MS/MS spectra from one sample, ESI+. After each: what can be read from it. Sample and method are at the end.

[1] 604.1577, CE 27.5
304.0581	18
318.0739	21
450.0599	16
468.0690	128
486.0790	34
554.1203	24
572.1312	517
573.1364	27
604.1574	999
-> Not annotated.

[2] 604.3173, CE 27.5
55.0187	52	C3H3O+
57.0343	110	C3H5O+
61.0292	111	C2H5O2+
69.0343	280	C4H5O+
73.0291	287	C3H5O2+
81.0342	61	C5H5O+
85.0290	999	C4H5O2+
87.0446	44	C4H7O2+
91.0396	42	C3H7O3+
97.0288	492	C5H5O2+
99.0440	41	C5H7O2+
103.0395	33
109.0287	89	C6H5O2+
115.0392	194	C5H7O3+
127.0156	43
127.0390	293	C6H7O3+
133.0496	282	C5H9O4+
145.0495	497	C6H9O4+
153.0310	66
163.0601	299	C6H11O5+
223.0598	39
241.0697	64
259.0810	116	C11H15O7+
277.0922	36
295.1024	68	C11H19O9+
325.1134	51	C12H21O10+
-> C25H50NO15+; most likely C25H46O15 as [M+NH4]+. No structure assigned. Likely class: Fatty Acyls.

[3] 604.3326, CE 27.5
67.0549	130	C5H7+
69.0706	96	C5H9+
81.0338	85	C5H5O+
81.0704	234	C6H9+
85.0291	155	C4H5O2+
91.0548	136	C7H7+
93.0704	193	C7H9+
95.0860	293	C7H11+
105.0186	118	C3H5O4+
105.0701	217	C8H9+
107.0860	206	C8H11+
109.1015	159	C8H13+
119.0859	316	C9H11+
121.1013	166	C9H13+
127.0391	104	C6H7O3+
131.0854	116	C10H11+
133.1014	160	C10H13+
135.1168	84	C10H15+
145.1012	203	C11H13+
147.1166	92	C11H15+
157.1010	121	C12H13+
159.1166	335	C12H15+
161.1329	102	C12H17+
171.1171	130	C13H15+
173.1321	95	C13H17+
183.1171	94	C14H15+
185.1326	106	C14H17+
187.1481	118	C14H19+
197.1314	145
199.1484	106	C15H19+
211.1478	88	C16H19+
267.2113	170	C20H27+
285.2213	447	C20H29O+
303.2315	999	C20H31O2+
321.2422	152	C20H33O3+
421.0583	83
-> The ion is C29H50NO12+.

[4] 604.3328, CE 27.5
67.0550	126	C5H7+
69.0342	110	C4H5O+
69.0705	94	C5H9+
79.0549	87	C6H7+
81.0705	151	C6H9+
85.0289	122	C4H5O2+
87.0083	95	C3H3O3+
91.0548	136	C7H7+
93.0704	200	C7H9+
95.0860	248	C7H11+
97.0290	80	C5H5O2+
97.0653	88	C6H9O+
105.0188	110	C3H5O4+
105.0703	186	C8H9+
107.0859	183	C8H11+
109.1015	148	C8H13+
119.0857	265	C9H11+
121.1017	124	C9H13+
131.0856	128	C10H11+
133.1013	174	C10H13+
143.0857	90	C11H11+
145.1010	195	C11H13+
147.1171	138	C11H15+
157.1016	111	C12H13+
159.1169	309	C12H15+
161.1325	87	C12H17+
169.1013	88	C13H13+
171.1163	106	C13H15+
173.1326	127	C13H17+
197.1323	82	C15H17+
199.1478	85	C15H19+
225.1640	81	C17H21+
267.2104	192	C20H27+
285.2213	388	C20H29O+
303.2319	999	C20H31O2+
321.2422	133	C20H33O3+
-> The ion is C29H50NO12+.

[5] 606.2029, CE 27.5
53.0395	79	C4H5+
55.0187	101	C3H3O+
57.0343	65	C3H5O+
61.0292	59	C2H5O2+
68.9978	40	C3HO2+
69.0343	274	C4H5O+
71.0500	54	C4H7O+
73.0291	155	C3H5O2+
81.0342	327	C5H5O+
85.0290	999	C4H5O2+
87.0083	403	C3H3O3+
87.0446	43	C4H7O2+
95.0132	132	C5H3O2+
97.0289	414	C5H5O2+
99.0446	164	C5H7O2+
103.0394	32
105.0186	470	C3H5O4+
109.0287	382	C6H5O2+
117.0184	44	C4H5O4+
127.0391	796	C6H7O3+
129.0184	54	C5H5O4+
137.0596	64	C8H9O2+
138.0550	40
141.0182	211	C6H5O4+
145.0496	452	C6H9O4+
147.0289	61	C5H7O5+
159.0288	380	C6H7O5+
177.0395	40	C6H9O6+
189.0909	111	C12H13O2+
213.0400	72	C9H9O6+
231.0499	287	C9H11O7+
231.1000	47
249.0600	73	C9H13O8+
273.1121	68	C16H17O4+
-> C25H36NO16+; most likely C25H32O16 as [M+NH4]+. No structure assigned. Likely class: Organooxygen compounds.

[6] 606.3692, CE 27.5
87.0446	999	C4H7O2+
89.0603	206	C4H9O2+
133.0860	126	C6H13O3+
177.1120	41	C8H17O4+
219.1221	33
-> C26H56NO14+; most likely C26H52O14 as [M+NH4]+. No structure assigned. Likely class: Carboxylic acids and derivatives.
Structure candidates for C26H52O14 [M+NH4]+, most likely first: CC(=O)OCCOCCOCCOCCOCCOCCOCCOCCOCCOCCOCCOCCO (in silico), p=23%; other, p=77%

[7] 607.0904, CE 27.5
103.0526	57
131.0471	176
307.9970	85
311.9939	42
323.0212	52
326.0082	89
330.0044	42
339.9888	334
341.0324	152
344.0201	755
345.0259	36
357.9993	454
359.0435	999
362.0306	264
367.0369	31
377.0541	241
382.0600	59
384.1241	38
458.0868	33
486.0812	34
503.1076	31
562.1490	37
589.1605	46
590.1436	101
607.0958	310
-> Not annotated.

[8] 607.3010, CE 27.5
80.0502	35
96.0448	31
106.0292	58	C6H4NO+
124.0395	999	C6H6NO2+
211.1479	55	C16H19+
295.1691	57	C20H23O2+
313.1797	139	C20H25O3+
436.2119	330	C26H30NO5+
454.2221	72	C26H32NO6+
-> C34H43N2O8+; most likely C34H39NO8 as [M+NH4]+. No structure assigned.

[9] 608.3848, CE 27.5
87.0446	122	C4H7O2+
89.0603	999	C4H9O2+
131.0702	41
133.0860	585	C6H13O3+
177.1121	204	C8H17O4+
221.1384	40	C10H21O5+
-> [M+NH4]+ of C26H54O14. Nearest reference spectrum HO-PEG13-OH, OCCOCCOCCOCCOCCOCCOCCOCCOCCOCCOCCOCCOCCO; the fit is partial, so an isomer is as likely.

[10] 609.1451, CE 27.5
271.0598	999	C15H11O5+
447.0917	66	C21H19O11+
-> C27H29O16+; most likely C27H28O16 as [M+H]+. No structure assigned. Likely class: Flavonoids.
Structure candidates for C27H28O16 [M+H]+, most likely first: O=C(O)C1OC(Oc2cc(O)c3c(=O)cc(-c4ccc(OC5OC(CO)C(O)C(O)C5O)cc4)oc3c2)C(O)C(O)C1O (in silico), p=10%; O=C(O)C1OC(Oc2ccc(-c3cc(=O)c4c(O)cc(OC5OC(CO)C(O)C(O)C5O)cc4o3)cc2)C(O)C(O)C1O (in silico), p=6%; other, p=84%

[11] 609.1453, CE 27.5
153.0180	34
271.0599	999	C15H11O5+
447.0920	286	C21H19O11+
-> C27H29O16+; most likely C27H28O16 as [M+H]+. No structure assigned. Likely class: Flavonoids.
Structure candidates for C27H28O16 [M+H]+, most likely first: O=C(O)C1OC(Oc2cc(O)c3c(=O)cc(-c4ccc(OC5OC(CO)C(O)C(O)C5O)cc4)oc3c2)C(O)C(O)C1O (in silico), p=10%; O=C(O)C1OC(Oc2ccc(-c3cc(=O)c4c(O)cc(OC5OC(CO)C(O)C(O)C5O)cc4o3)cc2)C(O)C(O)C1O (in silico), p=6%; other, p=84%

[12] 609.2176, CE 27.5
69.0342	51	C4H5O+
81.0342	46	C5H5O+
85.0291	99	C4H5O2+
87.0083	38
97.0288	51	C5H5O2+
105.0188	33
109.0287	31
127.0390	49	C6H7O3+
129.0701	64	C10H9+
131.0856	64	C10H11+
137.0598	49	C8H9O2+
141.0697	45	C11H9+
157.0648	63	C11H9O+
158.0726	32
159.0805	69	C11H11O+
174.0676	141	C11H10O2+•
175.0758	52	C11H11O2+
186.0674	31
189.0910	274	C12H13O2+
201.0910	104	C13H13O2+
203.1065	84	C13H15O2+
219.1015	999	C13H15O3+
271.0600	65	C15H11O5+
-> The ion is C29H37O14+. Likely class: Lignan glycosides.

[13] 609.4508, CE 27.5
55.0551	134	C4H7+
67.0550	258	C5H7+
69.0706	111	C5H9+
79.0549	200	C6H7+
81.0705	233	C6H9+
89.0602	63
91.0546	158	C7H7+
93.0703	180	C7H9+
95.0859	192	C7H11+
105.0702	492	C8H9+
107.0859	113	C8H11+
109.1014	83	C8H13+
117.0700	103	C9H9+
119.0857	138	C9H11+
121.1014	68	C9H13+
129.0699	107	C10H9+
131.0855	150	C10H11+
133.1012	96	C10H13+
143.0855	128	C11H11+
145.1010	140	C11H13+
155.0853	120	C12H11+
157.1011	126	C12H13+
159.1168	93	C12H15+
169.1012	140	C13H13+
171.1166	117	C13H15+
181.1009	84	C14H13+
183.1166	137	C14H15+
185.1324	86	C14H17+
195.1167	84	C15H15+
197.1323	105	C15H17+
199.1481	61	C15H19+
209.1326	70	C16H17+
211.1479	75	C16H19+
517.4039	134	C36H53O2+
591.4394	139
609.4510	999	precursor
-> The ion is C39H61O5+.

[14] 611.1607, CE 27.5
85.0289	155	C4H5O2+
96.0448	148
137.0234	333	C7H5O3+
203.0337	123	C11H7O4+
310.0469	225	C17H10O6+•
311.0548	851	C17H11O6+
323.0545	579	C18H11O6+
324.0615	185
325.0706	166	C18H13O6+
337.0703	307	C19H13O6+
341.0653	999	C18H13O7+
349.0706	124
351.0871	152	C20H15O6+
353.0653	563	C19H13O7+
363.0863	118
365.0656	316
367.0808	254	C20H15O7+
371.0756	245	C19H15O8+
377.0640	190
381.0970	134	C21H17O7+
391.0820	128
395.0762	581
407.0757	310
419.0761	199
425.0865	452
437.0866	216
443.0974	461	C22H19O10+
455.0966	318
473.1081	970	C23H21O11+
491.1198	177	C23H23O12+
497.1070	336	C25H21O11+
515.1171	203
527.1186	271	C26H23O12+
539.1184	287	C27H23O12+
557.1282	304	C27H25O13+
575.1389	263	C27H27O14+
-> The ion is C27H31O16+.

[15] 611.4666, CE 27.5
55.0551	109	C4H7+
67.0550	239	C5H7+
69.0706	93	C5H9+
79.0548	187	C6H7+
81.0705	287	C6H9+
83.0861	55	C6H11+
91.0546	163	C7H7+
93.0704	199	C7H9+
95.0859	206	C7H11+
105.0702	238	C8H9+
107.0858	117	C8H11+
109.1016	84	C8H13+
117.0700	87	C9H9+
119.0856	165	C9H11+
121.1013	106	C9H13+
131.0856	147	C10H11+
133.1011	139	C10H13+
135.1168	93	C10H15+
143.0856	73	C11H11+
145.1009	121	C11H13+
147.1166	114	C11H15+
149.1326	51	C11H17+
157.1009	65	C12H13+
159.1168	123	C12H15+
161.1324	84	C12H17+
171.1165	73	C13H15+
173.1326	76	C13H17+
175.1482	48	C13H19+
185.1323	70	C14H17+
241.1962	72	C18H25+
259.2051	165	C18H27O+
333.2416	116
335.2581	193	C21H35O3+
519.4204	62	C36H55O2+
593.4574	94	C39H61O4+
611.4663	999	precursor
-> The ion is C39H63O5+.

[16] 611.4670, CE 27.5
55.0551	125	C4H7+
67.0550	206	C5H7+
69.0705	131	C5H9+
79.0549	139	C6H7+
81.0706	248	C6H9+
83.0859	73	C6H11+
91.0543	100	C7H7+
93.0705	179	C7H9+
95.0494	58	C6H7O+
95.0862	176	C7H11+
97.1018	67	C7H13+
105.0701	311	C8H9+
107.0862	141	C8H11+
109.1015	105	C8H13+
117.0702	72	C9H9+
119.0858	153	C9H11+
121.1014	52	C9H13+
129.0700	78	C10H9+
131.0859	156	C10H11+
133.1021	48	C10H13+
142.0765	49
143.0857	146	C11H11+
145.1015	120	C11H13+
157.1014	96	C12H13+
159.1167	75	C12H15+
161.1330	64	C12H17+
171.1168	99	C13H15+
173.1322	76	C13H17+
175.1481	56	C13H19+
309.0619	54
372.0429	49
513.3563	73	C32H49O5+
519.4217	109	C36H55O2+
537.4305	63	C36H57O3+
593.4561	78	C39H61O4+
611.4681	999	precursor
-> The ion is C39H63O5+.

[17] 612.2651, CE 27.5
81.0342	38
91.0545	131	C7H7+
119.0494	220	C8H7O+
147.0440	211	C9H7O2+
175.0390	433	C10H7O3+
181.0494	33
207.0651	999	C11H11O4+
271.0602	136	C15H11O5+
351.1049	53
369.1178	140	C17H21O9+
-> C29H42NO13+; most likely C29H38O13 as [M+NH4]+. No structure assigned.
Structure candidates for C29H38O13 [M+NH4]+, most likely first: COc1cc(C=CC(=O)OCC2OC(OCCC=CCC3C(=O)CCC3CC(=O)O)C(O)C(O)C2O)cc(OC)c1O (in silico), p=13%; other, p=87%

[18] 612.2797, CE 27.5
80.0502	42	C5H6N+
96.0449	39
124.0395	999	C6H6NO2+
-> The ion is C33H42NO10+. Likely class: Prenol lipids.

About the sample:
Organism listed for the study: Scutellaria barbata
MS platform: Q Exactive
Data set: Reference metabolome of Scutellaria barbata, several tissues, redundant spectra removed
